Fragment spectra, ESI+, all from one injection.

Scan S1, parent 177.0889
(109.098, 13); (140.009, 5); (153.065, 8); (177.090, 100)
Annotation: C9H14NaO2+; most likely C9H14O2 as [M+Na]+. No structure assigned. Another ion of the same compound would help confirm this. Estimated probability 0.92. RT = 4.1 min

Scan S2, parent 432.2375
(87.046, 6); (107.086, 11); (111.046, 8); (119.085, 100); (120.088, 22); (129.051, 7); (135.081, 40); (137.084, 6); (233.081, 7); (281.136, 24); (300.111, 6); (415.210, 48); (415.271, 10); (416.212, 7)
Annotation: Composition C24H34NO6+; not identified further. Estimated probability 0.97. RT = 5.1 min.
Peak assignments: 415.210 C24H31O6+ (NH3 lost); 233.081 C13H13O4+; 135.081 C9H11O+; 119.085 C9H11+; 107.086 C8H11+

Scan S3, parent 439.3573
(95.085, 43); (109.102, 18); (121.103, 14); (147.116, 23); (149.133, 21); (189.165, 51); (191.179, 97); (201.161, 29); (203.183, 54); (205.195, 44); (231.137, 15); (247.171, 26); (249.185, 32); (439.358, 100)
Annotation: Composition C30H47O2+; not identified further. Class: Prenol lipids. Estimated probability 1.00. RT = 7.0 min.
Peak assignments: 439.358 C30H47O2+ precursor; 249.185 C16H25O2+; 231.137 C15H19O2+; 205.195 C15H25+; 191.179 C14H23+; 189.165 C14H21+; 149.133 C11H17+; 147.116 C11H15+; 109.102 C8H13+; 95.085 C7H11+
Chance of each structure for C30H48O3 [M+H-H2O]+: Dulcioic acid, CC1C(C(=O)O)CCC2(C)CCC3(C)C(=CCC4C5(C)CCC(O)C(C)(C)C5CCC43C)C12 5%; Ursolic acid (Malol), CC1CC(C(=O)O)C2CCC3(C)C(=CCC4C5(C)CCC(O)C(C)(C)C5CCC43C)C2C1C 4%; Maprounic acid b805169k075, CC1CCC2(C)CCC3(C)C(=CCC4C5(C)CCC(O)C(C)(C)C5CCC43C)C2C1C(=O)O 3%; none of these 88%

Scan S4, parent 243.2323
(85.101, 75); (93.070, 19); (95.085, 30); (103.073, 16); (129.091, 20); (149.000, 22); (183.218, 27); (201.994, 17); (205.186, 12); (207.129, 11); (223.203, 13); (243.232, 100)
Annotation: C15H31O2+; most likely C15H30O2 as [M+H]+. No structure assigned. Class: Fatty Acyls. Estimated probability 0.95. RT = 7.1 min.
Peak assignments: 243.232 C15H31O2+ precursor; 129.091 C7H13O2+; 95.085 C7H11+; 93.070 C7H9+; 85.101 C6H13+
Chance of each structure for C15H30O2 [M+H]+: Methyl tetradecanoate, CCCCCCCCCCCCCC(=O)OC 44%; 10-methyldodecyl acetate, CCC(C)CCCCCCCCCOC(C)=O 7%; none of these 49%

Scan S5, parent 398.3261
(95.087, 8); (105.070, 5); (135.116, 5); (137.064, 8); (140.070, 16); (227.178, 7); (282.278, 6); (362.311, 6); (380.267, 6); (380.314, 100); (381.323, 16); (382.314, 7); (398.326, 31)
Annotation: Composition C23H44NO4+; not identified further. Estimated probability 0.95. RT = 7.5 min.
Peak assignments: 398.326 C23H44NO4+ precursor; 380.314 C23H42NO3+ (H2O lost); 282.278 C18H36NO+; 140.070 C7H10NO2+; 135.116 C10H15+; 105.070 C8H9+

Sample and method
Species: Homo sapiens
Mass spectrometer: maXis
This injection: material: feces
Title: Danone fermentation study
